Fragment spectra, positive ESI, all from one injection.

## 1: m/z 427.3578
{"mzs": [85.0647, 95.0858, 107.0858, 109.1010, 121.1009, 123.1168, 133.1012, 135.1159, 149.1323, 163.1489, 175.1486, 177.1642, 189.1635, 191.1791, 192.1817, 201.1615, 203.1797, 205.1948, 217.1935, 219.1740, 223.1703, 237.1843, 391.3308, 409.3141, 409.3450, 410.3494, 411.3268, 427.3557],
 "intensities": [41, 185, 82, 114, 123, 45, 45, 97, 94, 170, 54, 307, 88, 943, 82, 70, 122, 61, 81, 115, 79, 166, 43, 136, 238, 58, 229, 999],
 "annotation": ["C5H9O+", "C7H11+", "C8H11+", "C8H13+", "", "", "", "", "", "", "", "C13H21+", "", "", "", "", "", "C15H25+", "", "C15H23O+", "C14H23O2+", "C15H25O2+", "", "", "C29H45O+", "", "C28H43O2+", "C29H47O2+ precursor"]}
Call: C29H47O2+; most likely C29H46O2 as [M+H]+. No structure assigned. Class: Prenol lipids. Confidence 0.81. tR 11.5 min.

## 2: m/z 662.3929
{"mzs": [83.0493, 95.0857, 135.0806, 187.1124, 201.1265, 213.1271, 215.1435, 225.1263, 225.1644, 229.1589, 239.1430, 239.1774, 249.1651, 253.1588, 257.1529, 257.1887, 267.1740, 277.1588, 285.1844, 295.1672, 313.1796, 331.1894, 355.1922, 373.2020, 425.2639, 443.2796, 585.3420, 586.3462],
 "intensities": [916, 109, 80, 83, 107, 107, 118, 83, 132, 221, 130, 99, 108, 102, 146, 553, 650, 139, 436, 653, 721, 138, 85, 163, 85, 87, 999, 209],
 "annotation": ["C5H7O+", "C7H11+", "C9H11O+", "C13H15O+", "C14H17O+", "C15H17O+", "C15H19O+", "C16H17O+", "C17H21+", "C16H21O+", "C17H19O+", "", "C19H21+", "C18H21O+", "C17H21O2+", "C18H25O+", "C19H23O+", "C20H21O+", "C19H25O2+", "", "C20H25O3+", "C20H27O4+", "C22H27O4+", "C22H29O5+", "", "C27H39O5+", "C34H49O8+", ""]}
Call: C36H56NO10+; most likely C36H52O10 as [M+NH4]+. No structure assigned. Class: Prenol lipids. Confidence 0.97. tR 11.8 min.

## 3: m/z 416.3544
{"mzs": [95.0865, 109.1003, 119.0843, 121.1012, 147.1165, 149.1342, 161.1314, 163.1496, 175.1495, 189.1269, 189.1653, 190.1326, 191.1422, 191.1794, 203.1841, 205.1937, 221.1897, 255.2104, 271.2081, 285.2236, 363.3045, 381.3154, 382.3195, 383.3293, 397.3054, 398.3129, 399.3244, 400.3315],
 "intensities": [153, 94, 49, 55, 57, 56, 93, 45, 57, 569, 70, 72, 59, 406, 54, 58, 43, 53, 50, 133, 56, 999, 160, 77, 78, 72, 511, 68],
 "annotation": ["C7H11+", "C8H13+", "", "", "C11H15+", "", "", "", "", "C13H17O+", "", "", "C13H19O+", "", "", "", "C15H25O+", "C19H27+", "", "", "C27H39+", "C27H41O+", "", "", "", "", "C27H43O2+", ""]}
Call: The ion is C27H46NO2+. Confidence 1.00. tR 12.2 min.

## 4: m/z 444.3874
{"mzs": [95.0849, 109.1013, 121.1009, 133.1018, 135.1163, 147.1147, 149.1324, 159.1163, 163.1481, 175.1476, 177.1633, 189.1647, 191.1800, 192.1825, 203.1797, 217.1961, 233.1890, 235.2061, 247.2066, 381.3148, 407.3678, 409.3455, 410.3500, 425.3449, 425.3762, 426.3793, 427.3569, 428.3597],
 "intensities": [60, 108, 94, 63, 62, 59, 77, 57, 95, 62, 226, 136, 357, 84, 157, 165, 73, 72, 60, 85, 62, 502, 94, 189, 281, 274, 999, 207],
 "annotation": ["C7H11+", "C8H13+", "", "", "", "", "", "C12H15+", "", "", "C13H21+", "", "", "", "", "C16H25+", "C16H25O+", "C16H27O+", "C17H27O+", "C27H41O+", "", "C29H45O+", "", "", "", "", "C29H47O2+", ""]}
Call: The ion is C29H50NO2+. Confidence 0.99. tR 11.9 min.

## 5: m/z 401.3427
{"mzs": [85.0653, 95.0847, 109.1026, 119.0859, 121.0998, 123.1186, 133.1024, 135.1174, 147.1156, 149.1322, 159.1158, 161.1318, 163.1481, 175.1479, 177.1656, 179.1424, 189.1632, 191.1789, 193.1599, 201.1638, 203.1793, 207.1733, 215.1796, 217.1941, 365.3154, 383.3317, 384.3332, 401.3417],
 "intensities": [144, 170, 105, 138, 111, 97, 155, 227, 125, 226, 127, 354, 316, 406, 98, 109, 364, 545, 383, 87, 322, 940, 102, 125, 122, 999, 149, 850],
 "annotation": ["C5H9O+", "C7H11+", "", "C9H11+", "", "", "", "", "", "", "C12H15+", "", "", "", "", "C12H19O+", "", "", "", "C15H21+", "", "C14H23O+", "C16H23+", "C16H25+", "", "C27H43O+", "", "C27H45O2+ precursor"]}
Call: C27H45O2+; most likely C27H44O2 as [M+H]+. No structure assigned. Confidence 0.81. tR 11.7 min.
Chance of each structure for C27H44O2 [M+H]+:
  CC1(C)C(O)CCC2(C)C1CCC1(C)C2CCC2C1(C)CCC1(C)CCC3OC321, p=0.10
  CC12CCC(=O)C1C1CCC3C4(C)CCC(O)C(C)(C)C4CCC3(C)C1(C)CC2, p=0.09
  none of these, p=0.81

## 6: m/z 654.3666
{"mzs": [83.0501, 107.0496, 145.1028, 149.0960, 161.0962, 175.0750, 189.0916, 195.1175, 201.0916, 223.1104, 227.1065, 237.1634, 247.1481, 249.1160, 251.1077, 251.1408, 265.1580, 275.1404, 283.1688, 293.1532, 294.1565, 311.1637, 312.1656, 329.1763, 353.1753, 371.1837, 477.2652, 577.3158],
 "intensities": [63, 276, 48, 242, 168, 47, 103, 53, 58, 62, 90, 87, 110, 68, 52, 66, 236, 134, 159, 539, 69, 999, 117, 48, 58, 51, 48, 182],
 "annotation": ["C5H7O+", "C7H7O+", "", "C10H13O+", "C11H13O+", "C11H11O2+", "C12H13O2+", "C15H15+", "C13H13O2+", "C16H15O+", "C15H15O2+", "C18H21+", "C19H19+", "", "C17H15O2+", "", "C19H21O+", "", "C19H23O2+", "C20H21O2+", "", "C20H23O3+", "", "C20H25O4+", "C22H25O4+", "C22H27O5+", "C30H37O5+", "C35H45O7+"]}
Call: C37H52NO9+; most likely C37H48O9 as [M+NH4]+. No structure assigned. Class: Prenol lipids. Confidence 1.00. tR 11.5 min.

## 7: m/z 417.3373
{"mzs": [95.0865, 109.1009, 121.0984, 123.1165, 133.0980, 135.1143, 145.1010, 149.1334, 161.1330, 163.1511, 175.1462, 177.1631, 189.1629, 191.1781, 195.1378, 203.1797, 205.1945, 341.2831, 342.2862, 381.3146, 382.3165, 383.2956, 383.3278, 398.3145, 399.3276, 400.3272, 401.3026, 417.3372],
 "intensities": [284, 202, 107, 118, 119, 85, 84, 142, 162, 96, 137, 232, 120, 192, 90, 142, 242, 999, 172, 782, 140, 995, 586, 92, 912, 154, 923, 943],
 "annotation": ["", "C8H13+", "", "", "", "", "C11H13+", "", "", "", "", "C13H21+", "", "", "C12H19O2+", "", "C15H25+", "C24H37O+", "", "C27H41O+", "", "C26H39O2+", "", "", "C27H43O2+", "", "C26H41O3+", "C27H45O3+ precursor"]}
Call: The ion is C27H45O3+. Confidence 0.98. tR 11.5 min.

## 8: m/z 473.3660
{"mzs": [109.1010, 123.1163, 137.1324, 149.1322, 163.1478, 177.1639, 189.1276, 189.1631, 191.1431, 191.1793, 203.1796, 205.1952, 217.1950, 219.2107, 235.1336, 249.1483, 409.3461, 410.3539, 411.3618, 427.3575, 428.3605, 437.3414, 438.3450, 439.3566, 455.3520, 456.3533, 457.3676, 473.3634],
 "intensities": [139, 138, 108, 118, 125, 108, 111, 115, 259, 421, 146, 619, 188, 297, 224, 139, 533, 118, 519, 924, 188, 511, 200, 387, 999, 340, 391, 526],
 "annotation": ["C8H13+", "", "C10H17+", "", "", "C13H21+", "C13H17O+", "", "C13H19O+", "", "", "C15H25+", "C16H25+", "C16H27+", "C14H19O3+", "C15H21O3+", "C29H45O+", "C29H46O+•", "C29H47O+", "C29H47O2+", "", "C30H45O2+", "", "", "C30H47O3+", "", "", "C30H49O4+ precursor"]}
Call: The ion is C30H49O4+. Confidence 1.00. tR 11.8 min.

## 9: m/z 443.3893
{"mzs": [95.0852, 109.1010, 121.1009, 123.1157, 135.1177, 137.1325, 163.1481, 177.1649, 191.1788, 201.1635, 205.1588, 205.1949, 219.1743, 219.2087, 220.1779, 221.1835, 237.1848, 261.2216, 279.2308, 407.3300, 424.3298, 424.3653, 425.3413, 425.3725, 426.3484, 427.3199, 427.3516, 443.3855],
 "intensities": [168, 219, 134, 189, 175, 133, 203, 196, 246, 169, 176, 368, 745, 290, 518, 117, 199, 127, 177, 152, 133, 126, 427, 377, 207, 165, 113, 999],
 "annotation": ["C7H11+", "C8H13+", "", "", "", "C10H17+", "", "", "", "C15H21+", "C14H21O+", "C15H25+", "C15H23O+", "", "", "", "C15H25O2+", "C18H29O+", "C18H31O2+", "", "", "", "", "", "", "", "", "C30H51O2+ precursor"]}
Call: The ion is C30H51O2+. Confidence 0.99. tR 11.8 min.
Chance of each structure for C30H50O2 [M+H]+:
  21-Hopen-3-on, CC1(C)CCC2(C)C(CCC3(C)C2CCC2C4(C)CCC(=O)C(C)(C)C4CCC23C)C1O, p=0.10
  none of these, p=0.90

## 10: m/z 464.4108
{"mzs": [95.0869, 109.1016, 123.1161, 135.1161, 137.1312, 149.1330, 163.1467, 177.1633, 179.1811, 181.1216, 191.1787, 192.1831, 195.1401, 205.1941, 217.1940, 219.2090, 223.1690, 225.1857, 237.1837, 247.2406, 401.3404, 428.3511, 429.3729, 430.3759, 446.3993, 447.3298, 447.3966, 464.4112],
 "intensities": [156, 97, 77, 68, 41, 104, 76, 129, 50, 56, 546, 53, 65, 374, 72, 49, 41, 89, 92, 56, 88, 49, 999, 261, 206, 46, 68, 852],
 "annotation": ["", "C8H13+", "", "", "", "", "", "C13H21+", "", "C11H17O2+", "", "", "", "C15H25+", "C16H25+", "", "C14H23O2+", "C14H25O2+", "C15H25O2+", "C18H31+", "C27H45O2+", "", "C29H49O2+", "", "C29H52NO2+", "", "", "C29H54NO3+ precursor"]}
Call: The ion is C29H54NO3+. Confidence 0.96. tR 11.5 min.

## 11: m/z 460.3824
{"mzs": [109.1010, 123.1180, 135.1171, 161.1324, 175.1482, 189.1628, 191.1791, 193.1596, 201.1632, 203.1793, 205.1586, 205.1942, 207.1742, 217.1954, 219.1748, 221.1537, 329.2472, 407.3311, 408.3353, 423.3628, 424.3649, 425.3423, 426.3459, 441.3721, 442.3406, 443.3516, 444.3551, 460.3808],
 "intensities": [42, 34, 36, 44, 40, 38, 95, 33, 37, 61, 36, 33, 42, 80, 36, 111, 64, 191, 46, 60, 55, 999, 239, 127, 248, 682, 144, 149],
 "annotation": ["C8H13+", "", "", "", "", "", "", "", "", "", "", "", "C14H23O+", "C16H25+", "", "C14H21O2+", "C22H33O2+", "C29H43O+", "", "", "", "C29H45O2+", "", "", "", "C29H47O3+", "", "C29H50NO3+ precursor"]}
Call: C29H50NO3+; most likely C29H46O3 as [M+NH4]+. No structure assigned. Confidence 0.96. tR 12.3 min.

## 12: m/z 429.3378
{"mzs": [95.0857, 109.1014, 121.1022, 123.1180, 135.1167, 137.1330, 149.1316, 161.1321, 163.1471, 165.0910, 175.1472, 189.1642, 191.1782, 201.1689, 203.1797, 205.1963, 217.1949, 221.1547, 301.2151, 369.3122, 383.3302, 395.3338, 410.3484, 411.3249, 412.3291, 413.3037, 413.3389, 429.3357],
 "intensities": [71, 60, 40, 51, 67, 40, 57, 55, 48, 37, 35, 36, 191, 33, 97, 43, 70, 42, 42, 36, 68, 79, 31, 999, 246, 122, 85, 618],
 "annotation": ["C7H11+", "C8H13+", "", "", "", "C10H17+", "", "", "", "", "", "", "", "", "", "C15H25+", "C16H25+", "C14H21O2+", "C20H29O2+", "", "C27H43O+", "", "", "C28H43O2+", "", "C27H41O3+", "", "C28H45O3+ precursor"]}
Call: The ion is C28H45O3+. Confidence 0.97. tR 11.6 min.

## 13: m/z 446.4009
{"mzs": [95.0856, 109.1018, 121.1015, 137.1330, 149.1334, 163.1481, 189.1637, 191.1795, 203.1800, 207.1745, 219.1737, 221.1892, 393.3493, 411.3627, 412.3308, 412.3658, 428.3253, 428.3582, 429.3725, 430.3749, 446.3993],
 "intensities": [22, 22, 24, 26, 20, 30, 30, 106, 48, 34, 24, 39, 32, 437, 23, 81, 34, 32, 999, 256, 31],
 "annotation": ["", "", "", "", "", "", "", "", "", "", "", "", "", "C29H47O+", "", "", "", "", "C29H49O2+", "", "C29H52NO2+ precursor"]}
Call: The ion is C29H52NO2+. Confidence 1.00. tR 12.0 min.

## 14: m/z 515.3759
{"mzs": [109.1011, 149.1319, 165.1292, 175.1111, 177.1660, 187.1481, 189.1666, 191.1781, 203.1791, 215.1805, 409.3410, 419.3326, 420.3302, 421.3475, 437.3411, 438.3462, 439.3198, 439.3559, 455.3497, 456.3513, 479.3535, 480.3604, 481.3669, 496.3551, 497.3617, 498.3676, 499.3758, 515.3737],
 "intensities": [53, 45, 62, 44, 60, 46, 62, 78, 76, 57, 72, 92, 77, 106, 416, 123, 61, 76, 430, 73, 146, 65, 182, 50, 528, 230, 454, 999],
 "annotation": ["C8H13+", "", "", "C12H15O+", "", "C14H19+", "", "", "", "C16H23+", "", "C30H43O+", "", "C30H45O+", "C30H45O2+", "", "C29H43O3+", "C30H47O2+", "C30H47O3+", "", "C32H47O3+", "C32H48O3+•", "", "", "C32H49O4+", "", "", "C32H51O5+ precursor"]}
Call: The ion is C32H51O5+. Confidence 0.99. tR 11.6 min.

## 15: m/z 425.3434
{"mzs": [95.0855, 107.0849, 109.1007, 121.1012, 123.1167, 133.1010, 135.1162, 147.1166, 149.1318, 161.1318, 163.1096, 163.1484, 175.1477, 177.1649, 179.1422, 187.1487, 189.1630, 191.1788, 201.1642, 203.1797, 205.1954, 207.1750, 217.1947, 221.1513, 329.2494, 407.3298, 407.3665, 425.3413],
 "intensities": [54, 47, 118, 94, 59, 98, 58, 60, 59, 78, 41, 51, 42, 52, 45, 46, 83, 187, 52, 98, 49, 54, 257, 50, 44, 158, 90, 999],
 "annotation": ["C7H11+", "C8H11+", "C8H13+", "", "", "", "", "C11H15+", "", "", "", "", "", "", "C12H19O+", "C14H19+", "", "", "C15H21+", "", "C15H25+", "C14H23O+", "C16H25+", "", "C22H33O2+", "C29H43O+", "", "C29H45O2+ precursor"]}
Call: The ion is C29H45O2+. Class: Prenol lipids. Confidence 1.00. tR 11.6 min.

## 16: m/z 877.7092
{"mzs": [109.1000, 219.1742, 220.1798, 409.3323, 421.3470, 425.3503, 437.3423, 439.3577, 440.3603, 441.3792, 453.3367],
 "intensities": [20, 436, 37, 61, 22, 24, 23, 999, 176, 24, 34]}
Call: No annotation. tR 12.3 min.

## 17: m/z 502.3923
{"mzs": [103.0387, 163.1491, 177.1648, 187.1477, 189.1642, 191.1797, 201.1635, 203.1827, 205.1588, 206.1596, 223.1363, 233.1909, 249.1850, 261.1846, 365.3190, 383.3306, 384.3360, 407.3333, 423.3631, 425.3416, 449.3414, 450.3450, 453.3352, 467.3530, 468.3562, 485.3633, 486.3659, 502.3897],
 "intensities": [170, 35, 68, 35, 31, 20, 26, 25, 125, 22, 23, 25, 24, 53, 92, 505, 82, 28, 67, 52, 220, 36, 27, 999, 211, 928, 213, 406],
 "annotation": ["C4H7O3+", "", "C13H21+", "", "", "", "", "", "C14H21O+", "", "", "", "", "C17H25O2+", "C27H41+", "C27H43O+", "", "", "C30H47O+", "C29H45O2+", "C31H45O2+", "", "", "C31H47O3+", "", "C31H49O4+", "", "C31H52NO4+ precursor"]}
Call: The ion is C31H52NO4+. Confidence 0.99. tR 12.1 min.

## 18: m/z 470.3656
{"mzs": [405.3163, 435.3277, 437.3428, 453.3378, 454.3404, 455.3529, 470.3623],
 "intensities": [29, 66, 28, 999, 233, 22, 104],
 "annotation": ["", "C30H43O2+", "", "C30H45O3+", "", "", "C30H48NO3+ precursor"]}
Call: C30H48NO3+; most likely C30H44O3 as [M+NH4]+. No structure assigned. Confidence 0.96. tR 12.3 min.

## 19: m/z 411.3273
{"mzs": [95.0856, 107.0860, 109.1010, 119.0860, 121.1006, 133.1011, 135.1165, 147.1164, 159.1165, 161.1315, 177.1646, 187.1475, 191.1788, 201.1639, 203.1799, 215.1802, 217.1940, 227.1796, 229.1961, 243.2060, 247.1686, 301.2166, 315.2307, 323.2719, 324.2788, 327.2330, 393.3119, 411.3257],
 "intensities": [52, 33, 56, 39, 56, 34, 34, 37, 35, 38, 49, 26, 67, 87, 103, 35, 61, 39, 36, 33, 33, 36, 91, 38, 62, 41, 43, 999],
 "annotation": ["C7H11+", "C8H11+", "C8H13+", "C9H11+", "", "", "", "C11H15+", "C12H15+", "", "C13H21+", "C14H19+", "", "C15H21+", "", "C16H23+", "C16H25+", "C17H23+", "C17H25+", "", "C16H23O2+", "C20H29O2+", "C21H31O2+", "C24H35+", "", "C22H31O2+", "", "C28H43O2+ precursor"]}
Call: The ion is C28H43O2+. Confidence 0.97. tR 11.5 min.

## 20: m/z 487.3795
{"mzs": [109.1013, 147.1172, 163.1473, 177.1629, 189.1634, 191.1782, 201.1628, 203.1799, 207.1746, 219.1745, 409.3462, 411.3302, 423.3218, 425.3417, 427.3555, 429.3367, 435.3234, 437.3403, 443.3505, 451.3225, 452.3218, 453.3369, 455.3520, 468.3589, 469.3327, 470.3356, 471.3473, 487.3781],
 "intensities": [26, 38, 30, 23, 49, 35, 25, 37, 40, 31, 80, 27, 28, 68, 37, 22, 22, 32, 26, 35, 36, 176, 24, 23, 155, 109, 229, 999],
 "annotation": ["C8H13+", "C11H15+", "", "C13H21+", "", "", "C15H21+", "", "C14H23O+", "C15H23O+", "C29H45O+", "", "", "C29H45O2+", "C29H47O2+", "C28H45O3+", "C30H43O2+", "C30H45O2+", "C29H47O3+", "", "", "C30H45O3+", "C30H47O3+", "C31H48O3+•", "", "", "C30H47O4+", "C31H51O4+ precursor"]}
Call: The ion is C31H51O4+. Confidence 0.92. tR 12.3 min.

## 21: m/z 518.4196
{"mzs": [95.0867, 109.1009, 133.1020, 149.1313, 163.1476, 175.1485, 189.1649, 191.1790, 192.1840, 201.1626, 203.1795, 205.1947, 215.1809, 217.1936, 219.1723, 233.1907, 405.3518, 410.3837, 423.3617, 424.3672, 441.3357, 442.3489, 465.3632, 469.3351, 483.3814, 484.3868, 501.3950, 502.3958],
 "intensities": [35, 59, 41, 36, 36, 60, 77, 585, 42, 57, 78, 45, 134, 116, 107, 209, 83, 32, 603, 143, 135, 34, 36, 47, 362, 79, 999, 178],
 "annotation": ["", "C8H13+", "", "", "", "", "", "", "", "C15H21+", "", "C15H25+", "", "", "", "C16H25O+", "C30H45+", "", "C30H47O+", "", "C29H45O3+", "", "", "", "C32H51O3+", "", "C32H53O4+", ""]}
Call: C32H56NO4+; most likely C32H52O4 as [M+NH4]+. No structure assigned. Confidence 0.95. tR 11.8 min.

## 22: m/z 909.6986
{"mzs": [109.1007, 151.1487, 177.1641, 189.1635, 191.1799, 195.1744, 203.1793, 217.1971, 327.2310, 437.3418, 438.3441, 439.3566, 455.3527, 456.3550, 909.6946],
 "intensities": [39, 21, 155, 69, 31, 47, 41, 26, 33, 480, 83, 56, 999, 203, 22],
 "annotation": ["", "", "C13H21+", "", "", "C13H23O+", "", "", "", "C30H45O2+", "", "C30H47O2+", "C30H47O3+", "", "C60H93O6+ precursor"]}
Call: The ion is C60H93O6+. Class: Prenol lipids. Confidence 0.94. tR 11.9 min.

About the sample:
Source given for the study: eudicotyledons
Acquired on: Maxis II q-TOF
Study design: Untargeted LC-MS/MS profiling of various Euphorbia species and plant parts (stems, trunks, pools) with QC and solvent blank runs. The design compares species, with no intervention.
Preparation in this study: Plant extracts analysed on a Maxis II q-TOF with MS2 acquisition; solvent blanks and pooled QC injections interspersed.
Title: Various plant parts
